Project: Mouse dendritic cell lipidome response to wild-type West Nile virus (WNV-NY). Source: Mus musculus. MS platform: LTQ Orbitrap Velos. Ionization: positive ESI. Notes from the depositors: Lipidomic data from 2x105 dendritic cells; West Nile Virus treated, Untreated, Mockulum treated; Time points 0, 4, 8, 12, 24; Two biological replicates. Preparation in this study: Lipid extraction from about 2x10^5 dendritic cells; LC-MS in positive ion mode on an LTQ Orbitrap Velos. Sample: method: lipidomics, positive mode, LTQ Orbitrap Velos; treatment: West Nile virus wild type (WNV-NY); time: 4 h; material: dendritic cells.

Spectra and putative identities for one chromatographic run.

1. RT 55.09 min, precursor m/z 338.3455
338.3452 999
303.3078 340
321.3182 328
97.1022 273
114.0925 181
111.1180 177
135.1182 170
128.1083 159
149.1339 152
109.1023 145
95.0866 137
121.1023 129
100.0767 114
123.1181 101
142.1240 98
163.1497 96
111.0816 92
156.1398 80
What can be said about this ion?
Ion C22H44NO+, likely [M+H]+ of C22H43NO; structure open.
Assigned peaks: m/z 95.0866 C7H11+; m/z 97.1022 C7H13+; m/z 100.0767 C5H10NO+; m/z 109.1023 C8H13+; m/z 111.0816 C7H11O+; m/z 111.1180 C8H15+; m/z 114.0925 C6H12NO+; m/z 121.1023 C9H13+; m/z 123.1181 C9H15+; m/z 128.1083 C7H14NO+; m/z 135.1182 C10H15+; m/z 142.1240 C8H16NO+; m/z 149.1339 C11H17+; m/z 156.1398 C9H18NO+; m/z 163.1497 C12H19+; m/z 303.3078 C22H39+; m/z 321.3182 C22H41O+; m/z 338.3452 precursor

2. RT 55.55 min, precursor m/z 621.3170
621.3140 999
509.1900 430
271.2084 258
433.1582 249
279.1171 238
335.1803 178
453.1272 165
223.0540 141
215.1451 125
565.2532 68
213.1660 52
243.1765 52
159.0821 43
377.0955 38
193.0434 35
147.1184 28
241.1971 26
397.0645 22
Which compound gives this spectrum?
Ion C33H51O7P2+, likely [M+H]+ of C33H50O7P2; structure open. Likely class: Benzene and substituted derivatives.
Assigned peaks: m/z 147.1184 C11H15+; m/z 159.0821 C11H11O+; m/z 213.1660 C16H21+; m/z 215.1451 C15H19O+; m/z 223.0540 C11H12O3P+; m/z 241.1971 C18H25+; m/z 243.1765 C17H23O+; m/z 271.2084 C19H27O+; m/z 279.1171 C15H20O3P+; m/z 335.1803 C19H28O3P+; m/z 377.0955 C15H23O7P2+; m/z 397.0645 C17H19O7P2+; m/z 433.1582 C19H31O7P2+; m/z 453.1272 C21H27O7P2+; m/z 509.1900 C25H35O7P2+; m/z 565.2532 C29H43O7P2+; m/z 621.3140 precursor
Ranked candidates for C33H50O7P2 [M+H]+: CC(C)(C)c1ccc(OP2OCC3(CO2)COP(=O)(Oc2ccc(C(C)(C)C)cc2C(C)(C)C)OC3)c(C(C)(C)C)c1 30%; CC(C)(C)c1ccc(OP2(=O)OCC3(CO2)COP(=O)(c2ccc(C(C)(C)C)cc2C(C)(C)C)OC3)c(C(C)(C)C)c1 (in silico) 4%; other 66%

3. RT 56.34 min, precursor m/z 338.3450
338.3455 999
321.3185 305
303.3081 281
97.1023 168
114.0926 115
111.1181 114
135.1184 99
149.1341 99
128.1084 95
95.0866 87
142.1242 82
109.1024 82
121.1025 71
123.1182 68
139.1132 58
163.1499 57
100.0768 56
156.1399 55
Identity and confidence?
Ion C22H44NO+, likely [M+H]+ of C22H43NO; structure open. Likely class: Fatty Acyls.
Assigned peaks: m/z 95.0866 C7H11+; m/z 97.1023 C7H13+; m/z 100.0768 C5H10NO+; m/z 109.1024 C8H13+; m/z 111.1181 C8H15+; m/z 114.0926 C6H12NO+; m/z 121.1025 C9H13+; m/z 123.1182 C9H15+; m/z 128.1084 C7H14NO+; m/z 135.1184 C10H15+; m/z 139.1132 C9H15O+; m/z 142.1242 C8H16NO+; m/z 149.1341 C11H17+; m/z 156.1399 C9H18NO+; m/z 163.1499 C12H19+; m/z 303.3081 C22H39+; m/z 321.3185 C22H41O+; m/z 338.3455 precursor

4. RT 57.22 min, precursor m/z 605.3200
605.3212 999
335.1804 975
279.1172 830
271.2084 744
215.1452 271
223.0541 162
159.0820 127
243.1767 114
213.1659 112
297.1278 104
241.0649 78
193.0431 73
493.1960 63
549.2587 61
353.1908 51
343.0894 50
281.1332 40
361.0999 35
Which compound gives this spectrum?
Bis (2,4-di-tert-butylphenyl) pentaerythritol diphosphite, C33H50O6P2, [M+H]+, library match (level 2). SMILES CC(C)(C)c1ccc(OP2OCC3(CO2)COP(Oc2ccc(C(C)(C)C)cc2C(C)(C)C)OC3)c(C(C)(C)C)c1 Regioisomers cannot be ruled out by MS2.
Assigned peaks: m/z 159.0820 C11H11O+; m/z 213.1659 C16H21+; m/z 215.1452 C15H19O+; m/z 223.0541 C11H12O3P+; m/z 243.1767 C17H23O+; m/z 271.2084 C19H27O+; m/z 279.1172 C15H20O3P+; m/z 335.1804 C19H28O3P+; m/z 605.3212 precursor

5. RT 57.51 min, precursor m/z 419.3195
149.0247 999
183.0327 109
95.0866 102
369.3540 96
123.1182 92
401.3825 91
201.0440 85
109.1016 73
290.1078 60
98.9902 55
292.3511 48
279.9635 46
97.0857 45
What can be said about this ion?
The ion is C26H43O4+. Likely class: Benzene and substituted derivatives.
Assigned peaks: m/z 95.0866 C7H11+; m/z 109.1016 C8H13+; m/z 123.1182 C9H15+; m/z 149.0247 C8H5O3+

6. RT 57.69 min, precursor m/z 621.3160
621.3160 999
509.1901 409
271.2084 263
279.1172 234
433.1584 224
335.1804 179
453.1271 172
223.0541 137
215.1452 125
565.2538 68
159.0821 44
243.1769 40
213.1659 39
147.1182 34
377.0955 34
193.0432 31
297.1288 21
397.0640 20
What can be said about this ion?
Ion C33H51O7P2+, likely [M+H]+ of C33H50O7P2; structure open.
Assigned peaks: m/z 147.1182 C11H15+; m/z 159.0821 C11H11O+; m/z 213.1659 C16H21+; m/z 215.1452 C15H19O+; m/z 223.0541 C11H12O3P+; m/z 243.1769 C17H23O+; m/z 271.2084 C19H27O+; m/z 279.1172 C15H20O3P+; m/z 297.1288 C15H22O4P+; m/z 335.1804 C19H28O3P+; m/z 377.0955 C15H23O7P2+; m/z 397.0640 C17H19O7P2+; m/z 433.1584 C19H31O7P2+; m/z 453.1271 C21H27O7P2+; m/z 509.1901 C25H35O7P2+; m/z 565.2538 C29H43O7P2+; m/z 621.3160 precursor
Ranked candidates for C33H50O7P2 [M+H]+: CC(C)(C)c1ccc(OP2OCC3(CO2)COP(=O)(Oc2ccc(C(C)(C)C)cc2C(C)(C)C)OC3)c(C(C)(C)C)c1 30%; CC(C)(C)c1ccc(OP2(=O)OCC3(CO2)COP(=O)(c2ccc(C(C)(C)C)cc2C(C)(C)C)OC3)c(C(C)(C)C)c1 (in silico) 4%; other 66%

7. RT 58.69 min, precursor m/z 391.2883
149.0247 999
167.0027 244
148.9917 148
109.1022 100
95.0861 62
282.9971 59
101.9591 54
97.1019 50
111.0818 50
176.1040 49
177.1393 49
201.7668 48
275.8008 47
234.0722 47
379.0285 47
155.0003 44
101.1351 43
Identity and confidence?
The ion is C24H39O4+. Likely class: Benzene and substituted derivatives.
Assigned peaks: m/z 95.0861 C7H11+; m/z 97.1019 C7H13+; m/z 109.1022 C8H13+; m/z 111.0818 C7H11O+; m/z 149.0247 C8H5O3+
Ranked candidates for C24H38O4 [M+H]+: Diisooctyl phthalate, CC(C)CCCCCOC(=O)c1ccccc1C(=O)OCCCCCC(C)C 6%; Dioctyl Phthalate, CCCCCCCCOC(=O)c1ccccc1C(=O)OCCCCCCCC 6%; Di-n-2-propylpentylphthalate, CCCC(CCC)COC(=O)c1ccccc1C(=O)OCC(CCC)CCC 5%; other 83%

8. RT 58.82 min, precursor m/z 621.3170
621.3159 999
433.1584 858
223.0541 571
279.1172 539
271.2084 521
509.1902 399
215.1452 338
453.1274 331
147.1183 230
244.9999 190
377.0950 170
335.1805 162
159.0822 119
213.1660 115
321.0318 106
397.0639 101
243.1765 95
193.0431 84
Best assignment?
Ion C33H51O7P2+, likely [M+H]+ of C33H50O7P2; structure open. Likely class: Benzene and substituted derivatives.
Assigned peaks: m/z 147.1183 C11H15+; m/z 159.0822 C11H11O+; m/z 213.1660 C16H21+; m/z 215.1452 C15H19O+; m/z 223.0541 C11H12O3P+; m/z 243.1765 C17H23O+; m/z 244.9999 C5H11O7P2+; m/z 271.2084 C19H27O+; m/z 279.1172 C15H20O3P+; m/z 321.0318 C11H15O7P2+; m/z 335.1805 C19H28O3P+; m/z 377.0950 C15H23O7P2+; m/z 397.0639 C17H19O7P2+; m/z 433.1584 C19H31O7P2+; m/z 453.1274 C21H27O7P2+; m/z 509.1902 C25H35O7P2+; m/z 621.3159 precursor
Ranked candidates for C33H50O7P2 [M+H]+: CC(C)(C)c1ccc(OP2OCC3(CO2)COP(=O)(Oc2ccc(C(C)(C)C)cc2C(C)(C)C)OC3)c(C(C)(C)C)c1 30%; CC(C)(C)c1ccc(OP2(=O)OCC3(CO2)COP(=O)(c2ccc(C(C)(C)C)cc2C(C)(C)C)OC3)c(C(C)(C)C)c1 (in silico) 4%; other 66%

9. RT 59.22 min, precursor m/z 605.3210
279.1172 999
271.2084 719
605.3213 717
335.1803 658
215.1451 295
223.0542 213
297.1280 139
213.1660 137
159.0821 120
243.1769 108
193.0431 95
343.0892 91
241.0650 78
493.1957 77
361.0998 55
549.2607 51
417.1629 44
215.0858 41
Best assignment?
Level 2: Bis (2,4-di-tert-butylphenyl) pentaerythritol diphosphite | C33H50O6P2 | [M+H]+ | CC(C)(C)c1ccc(OP2OCC3(CO2)COP(Oc2ccc(C(C)(C)C)cc2C(C)(C)C)OC3)c(C(C)(C)C)c1.
Assigned peaks: m/z 159.0821 C11H11O+; m/z 213.1660 C16H21+; m/z 215.1451 C15H19O+; m/z 223.0542 C11H12O3P+; m/z 243.1769 C17H23O+; m/z 271.2084 C19H27O+; m/z 279.1172 C15H20O3P+; m/z 335.1803 C19H28O3P+; m/z 605.3213 precursor

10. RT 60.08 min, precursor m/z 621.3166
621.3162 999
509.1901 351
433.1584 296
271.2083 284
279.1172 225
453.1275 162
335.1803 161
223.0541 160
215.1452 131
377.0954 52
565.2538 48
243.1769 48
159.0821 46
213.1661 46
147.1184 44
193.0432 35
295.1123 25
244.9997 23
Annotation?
Ion C33H51O7P2+, likely [M+H]+ of C33H50O7P2; structure open. Likely class: Benzene and substituted derivatives.
Assigned peaks: m/z 147.1184 C11H15+; m/z 159.0821 C11H11O+; m/z 213.1661 C16H21+; m/z 215.1452 C15H19O+; m/z 223.0541 C11H12O3P+; m/z 243.1769 C17H23O+; m/z 244.9997 C5H11O7P2+; m/z 271.2083 C19H27O+; m/z 279.1172 C15H20O3P+; m/z 295.1123 C15H20O4P+; m/z 335.1803 C19H28O3P+; m/z 377.0954 C15H23O7P2+; m/z 433.1584 C19H31O7P2+; m/z 453.1275 C21H27O7P2+; m/z 509.1901 C25H35O7P2+; m/z 565.2538 C29H43O7P2+; m/z 621.3162 precursor
Ranked candidates for C33H50O7P2 [M+H]+: CC(C)(C)c1ccc(OP2OCC3(CO2)COP(=O)(Oc2ccc(C(C)(C)C)cc2C(C)(C)C)OC3)c(C(C)(C)C)c1 30%; CC(C)(C)c1ccc(OP2(=O)OCC3(CO2)COP(=O)(c2ccc(C(C)(C)C)cc2C(C)(C)C)OC3)c(C(C)(C)C)c1 (in silico) 4%; other 66%

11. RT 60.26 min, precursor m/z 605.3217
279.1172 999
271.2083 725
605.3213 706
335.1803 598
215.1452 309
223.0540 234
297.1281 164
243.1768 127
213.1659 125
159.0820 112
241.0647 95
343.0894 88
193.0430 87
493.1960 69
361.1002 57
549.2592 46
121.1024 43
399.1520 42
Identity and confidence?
[M+H]+ of C33H50O6P2: Bis (2,4-di-tert-butylphenyl) pentaerythritol diphosphite, CC(C)(C)c1ccc(OP2OCC3(CO2)COP(Oc2ccc(C(C)(C)C)cc2C(C)(C)C)OC3)c(C(C)(C)C)c1, or an isomer much like it. Likely class: Benzene and substituted derivatives.
Assigned peaks: m/z 121.1024 C9H13+; m/z 159.0820 C11H11O+; m/z 213.1659 C16H21+; m/z 215.1452 C15H19O+; m/z 223.0540 C11H12O3P+; m/z 243.1768 C17H23O+; m/z 271.2083 C19H27O+; m/z 279.1172 C15H20O3P+; m/z 335.1803 C19H28O3P+; m/z 343.0894 C15H21O5P2+; m/z 361.1002 C15H23O6P2+; m/z 399.1520 C19H29O5P2+; m/z 493.1960 C25H35O6P2+; m/z 549.2592 C29H43O6P2+; m/z 605.3213 precursor
Ranked candidates for C33H50O6P2 [M+H]+: Bis (2,4-di-tert-butylphenyl) pentaerythritol diphosphite, CC(C)(C)c1ccc(OP2OCC3(CO2)COP(Oc2ccc(C(C)(C)C)cc2C(C)(C)C)OC3)c(C(C)(C)C)c1 41%; other 59%

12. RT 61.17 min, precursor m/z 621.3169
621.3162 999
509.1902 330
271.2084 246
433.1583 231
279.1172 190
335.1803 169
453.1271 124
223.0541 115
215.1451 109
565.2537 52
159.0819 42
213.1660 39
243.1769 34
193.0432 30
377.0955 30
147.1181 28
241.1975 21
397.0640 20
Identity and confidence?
Ion C33H51O7P2+, likely [M+H]+ of C33H50O7P2; structure open. Likely class: Benzene and substituted derivatives.
Assigned peaks: m/z 147.1181 C11H15+; m/z 159.0819 C11H11O+; m/z 213.1660 C16H21+; m/z 215.1451 C15H19O+; m/z 223.0541 C11H12O3P+; m/z 241.1975 C18H25+; m/z 243.1769 C17H23O+; m/z 271.2084 C19H27O+; m/z 279.1172 C15H20O3P+; m/z 335.1803 C19H28O3P+; m/z 377.0955 C15H23O7P2+; m/z 397.0640 C17H19O7P2+; m/z 433.1583 C19H31O7P2+; m/z 453.1271 C21H27O7P2+; m/z 509.1902 C25H35O7P2+; m/z 565.2537 C29H43O7P2+; m/z 621.3162 precursor
Ranked candidates for C33H50O7P2 [M+H]+: CC(C)(C)c1ccc(OP2OCC3(CO2)COP(=O)(Oc2ccc(C(C)(C)C)cc2C(C)(C)C)OC3)c(C(C)(C)C)c1 30%; CC(C)(C)c1ccc(OP2(=O)OCC3(CO2)COP(=O)(c2ccc(C(C)(C)C)cc2C(C)(C)C)OC3)c(C(C)(C)C)c1 (in silico) 4%; other 66%

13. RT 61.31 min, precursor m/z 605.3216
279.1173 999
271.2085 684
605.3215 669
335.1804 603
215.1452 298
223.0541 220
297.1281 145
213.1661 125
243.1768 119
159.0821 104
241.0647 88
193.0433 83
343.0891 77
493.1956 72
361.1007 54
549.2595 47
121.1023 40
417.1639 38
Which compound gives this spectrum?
[M+H]+ of C33H50O6P2: Bis (2,4-di-tert-butylphenyl) pentaerythritol diphosphite, CC(C)(C)c1ccc(OP2OCC3(CO2)COP(Oc2ccc(C(C)(C)C)cc2C(C)(C)C)OC3)c(C(C)(C)C)c1, or an isomer much like it.
Assigned peaks: m/z 159.0821 C11H11O+; m/z 213.1661 C16H21+; m/z 215.1452 C15H19O+; m/z 223.0541 C11H12O3P+; m/z 243.1768 C17H23O+; m/z 271.2085 C19H27O+; m/z 279.1173 C15H20O3P+; m/z 335.1804 C19H28O3P+; m/z 343.0891 C15H21O5P2+; m/z 361.1007 C15H23O6P2+; m/z 493.1956 C25H35O6P2+; m/z 549.2595 C29H43O6P2+; m/z 605.3215 precursor
Ranked candidates for C33H50O6P2 [M+H]+: Bis (2,4-di-tert-butylphenyl) pentaerythritol diphosphite, CC(C)(C)c1ccc(OP2OCC3(CO2)COP(Oc2ccc(C(C)(C)C)cc2C(C)(C)C)OC3)c(C(C)(C)C)c1 41%; other 59%

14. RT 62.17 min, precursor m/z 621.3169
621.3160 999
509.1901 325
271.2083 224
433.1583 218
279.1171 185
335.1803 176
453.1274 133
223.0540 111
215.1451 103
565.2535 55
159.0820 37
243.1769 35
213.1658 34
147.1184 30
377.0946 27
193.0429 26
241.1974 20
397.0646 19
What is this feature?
Ion C33H51O7P2+, likely [M+H]+ of C33H50O7P2; structure open.
Assigned peaks: m/z 147.1184 C11H15+; m/z 159.0820 C11H11O+; m/z 213.1658 C16H21+; m/z 215.1451 C15H19O+; m/z 223.0540 C11H12O3P+; m/z 241.1974 C18H25+; m/z 243.1769 C17H23O+; m/z 271.2083 C19H27O+; m/z 279.1171 C15H20O3P+; m/z 335.1803 C19H28O3P+; m/z 377.0946 C15H23O7P2+; m/z 397.0646 C17H19O7P2+; m/z 433.1583 C19H31O7P2+; m/z 453.1274 C21H27O7P2+; m/z 509.1901 C25H35O7P2+; m/z 565.2535 C29H43O7P2+; m/z 621.3160 precursor
Ranked candidates for C33H50O7P2 [M+H]+: CC(C)(C)c1ccc(OP2OCC3(CO2)COP(=O)(Oc2ccc(C(C)(C)C)cc2C(C)(C)C)OC3)c(C(C)(C)C)c1 30%; CC(C)(C)c1ccc(OP2(=O)OCC3(CO2)COP(=O)(c2ccc(C(C)(C)C)cc2C(C)(C)C)OC3)c(C(C)(C)C)c1 (in silico) 4%; other 66%

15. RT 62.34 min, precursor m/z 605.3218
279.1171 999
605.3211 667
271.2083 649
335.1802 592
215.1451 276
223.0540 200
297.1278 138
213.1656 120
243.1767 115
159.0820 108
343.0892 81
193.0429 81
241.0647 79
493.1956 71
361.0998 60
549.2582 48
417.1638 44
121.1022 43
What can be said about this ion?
[M+H]+ of C33H50O6P2: Bis (2,4-di-tert-butylphenyl) pentaerythritol diphosphite, CC(C)(C)c1ccc(OP2OCC3(CO2)COP(Oc2ccc(C(C)(C)C)cc2C(C)(C)C)OC3)c(C(C)(C)C)c1, or an isomer much like it.
Assigned peaks: m/z 121.1022 C9H13+; m/z 159.0820 C11H11O+; m/z 213.1656 C16H21+; m/z 215.1451 C15H19O+; m/z 223.0540 C11H12O3P+; m/z 243.1767 C17H23O+; m/z 271.2083 C19H27O+; m/z 279.1171 C15H20O3P+; m/z 335.1802 C19H28O3P+; m/z 343.0892 C15H21O5P2+; m/z 361.0998 C15H23O6P2+; m/z 417.1638 C19H31O6P2+; m/z 493.1956 C25H35O6P2+; m/z 549.2582 C29H43O6P2+; m/z 605.3211 precursor
Ranked candidates for C33H50O6P2 [M+H]+: Bis (2,4-di-tert-butylphenyl) pentaerythritol diphosphite, CC(C)(C)c1ccc(OP2OCC3(CO2)COP(Oc2ccc(C(C)(C)C)cc2C(C)(C)C)OC3)c(C(C)(C)C)c1 41%; other 59%

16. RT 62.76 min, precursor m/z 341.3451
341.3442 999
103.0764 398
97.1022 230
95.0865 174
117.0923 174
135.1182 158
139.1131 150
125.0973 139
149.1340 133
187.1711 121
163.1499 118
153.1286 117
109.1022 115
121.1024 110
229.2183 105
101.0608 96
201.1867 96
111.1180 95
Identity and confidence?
Ion C22H45O2+, likely [M+H]+ of C22H44O2; structure open. Likely class: Fatty Acyls.
Assigned peaks: m/z 95.0865 C7H11+; m/z 97.1022 C7H13+; m/z 101.0608 C5H9O2+; m/z 103.0764 C5H11O2+; m/z 109.1022 C8H13+; m/z 111.1180 C8H15+; m/z 117.0923 C6H13O2+; m/z 121.1024 C9H13+; m/z 125.0973 C8H13O+; m/z 135.1182 C10H15+; m/z 139.1131 C9H15O+; m/z 149.1340 C11H17+; m/z 153.1286 C10H17O+; m/z 163.1499 C12H19+; m/z 187.1711 C11H23O2+; m/z 201.1867 C12H25O2+; m/z 229.2183 C14H29O2+; m/z 341.3442 precursor
Ranked candidates for C22H44O2 [M+H]+: Methyl heneicosanoate, CCCCCCCCCCCCCCCCCCCCC(=O)OC 9%; other 91%

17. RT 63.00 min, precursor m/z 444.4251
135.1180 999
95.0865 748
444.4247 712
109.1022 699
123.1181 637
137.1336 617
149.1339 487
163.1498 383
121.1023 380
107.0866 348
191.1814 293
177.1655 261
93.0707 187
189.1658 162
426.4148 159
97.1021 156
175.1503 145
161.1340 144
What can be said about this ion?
Ion C30H54NO+, likely [M+NH4]+ of C30H50O; structure open.
Assigned peaks: m/z 93.0707 C7H9+; m/z 95.0865 C7H11+; m/z 97.1021 C7H13+; m/z 107.0866 C8H11+; m/z 109.1022 C8H13+; m/z 121.1023 C9H13+; m/z 123.1181 C9H15+; m/z 135.1180 C10H15+; m/z 137.1336 C10H17+; m/z 149.1339 C11H17+; m/z 161.1340 C12H17+; m/z 163.1498 C12H19+; m/z 175.1503 C13H19+; m/z 177.1655 C13H21+; m/z 189.1658 C14H21+; m/z 191.1814 C14H23+; m/z 426.4148 C30H52N+; m/z 444.4247 precursor

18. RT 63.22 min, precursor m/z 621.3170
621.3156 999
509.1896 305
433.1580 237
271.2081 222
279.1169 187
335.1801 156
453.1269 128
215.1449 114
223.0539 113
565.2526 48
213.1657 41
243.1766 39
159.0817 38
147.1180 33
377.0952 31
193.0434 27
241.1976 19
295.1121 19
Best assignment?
Ion C33H51O7P2+, likely [M+H]+ of C33H50O7P2; structure open.
Assigned peaks: m/z 147.1180 C11H15+; m/z 159.0817 C11H11O+; m/z 213.1657 C16H21+; m/z 215.1449 C15H19O+; m/z 223.0539 C11H12O3P+; m/z 241.1976 C18H25+; m/z 243.1766 C17H23O+; m/z 271.2081 C19H27O+; m/z 279.1169 C15H20O3P+; m/z 295.1121 C15H20O4P+; m/z 335.1801 C19H28O3P+; m/z 377.0952 C15H23O7P2+; m/z 433.1580 C19H31O7P2+; m/z 453.1269 C21H27O7P2+; m/z 509.1896 C25H35O7P2+; m/z 565.2526 C29H43O7P2+; m/z 621.3156 precursor
Ranked candidates for C33H50O7P2 [M+H]+: CC(C)(C)c1ccc(OP2OCC3(CO2)COP(=O)(Oc2ccc(C(C)(C)C)cc2C(C)(C)C)OC3)c(C(C)(C)C)c1 30%; CC(C)(C)c1ccc(OP2(=O)OCC3(CO2)COP(=O)(c2ccc(C(C)(C)C)cc2C(C)(C)C)OC3)c(C(C)(C)C)c1 (in silico) 4%; other 66%

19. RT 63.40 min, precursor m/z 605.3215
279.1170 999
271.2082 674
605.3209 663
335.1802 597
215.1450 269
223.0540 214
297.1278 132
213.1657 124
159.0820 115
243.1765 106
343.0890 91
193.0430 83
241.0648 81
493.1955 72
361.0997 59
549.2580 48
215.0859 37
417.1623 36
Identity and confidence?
[M+H]+, C33H50O6P2, CC(C)(C)c1ccc(OP2OCC3(CO2)COP(Oc2ccc(C(C)(C)C)cc2C(C)(C)C)OC3)c(C(C)(C)C)c1, Bis (2,4-di-tert-butylphenyl) pentaerythritol diphosphite [level 2].
Assigned peaks: m/z 159.0820 C11H11O+; m/z 213.1657 C16H21+; m/z 215.1450 C15H19O+; m/z 223.0540 C11H12O3P+; m/z 243.1765 C17H23O+; m/z 271.2082 C19H27O+; m/z 279.1170 C15H20O3P+; m/z 335.1802 C19H28O3P+; m/z 605.3209 precursor

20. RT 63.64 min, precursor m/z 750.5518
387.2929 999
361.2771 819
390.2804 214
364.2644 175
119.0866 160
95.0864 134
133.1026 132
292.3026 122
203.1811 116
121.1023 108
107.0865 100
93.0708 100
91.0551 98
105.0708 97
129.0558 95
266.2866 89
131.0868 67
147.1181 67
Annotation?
The ion is C43H77NO7P+.
Assigned peaks: m/z 91.0551 C7H7+; m/z 93.0708 C7H9+; m/z 95.0864 C7H11+; m/z 105.0708 C8H9+; m/z 107.0865 C8H11+; m/z 119.0866 C9H11+; m/z 121.1023 C9H13+; m/z 129.0558 C6H9O3+; m/z 131.0868 C10H11+; m/z 133.1026 C10H13+; m/z 147.1181 C11H15+; m/z 203.1811 C15H23+; m/z 266.2866 C18H36N+; m/z 292.3026 C20H38N+; m/z 361.2771 C23H37O3+; m/z 364.2644 C18H39NO4P+; m/z 387.2929 C25H39O3+; m/z 390.2804 C20H41NO4P+
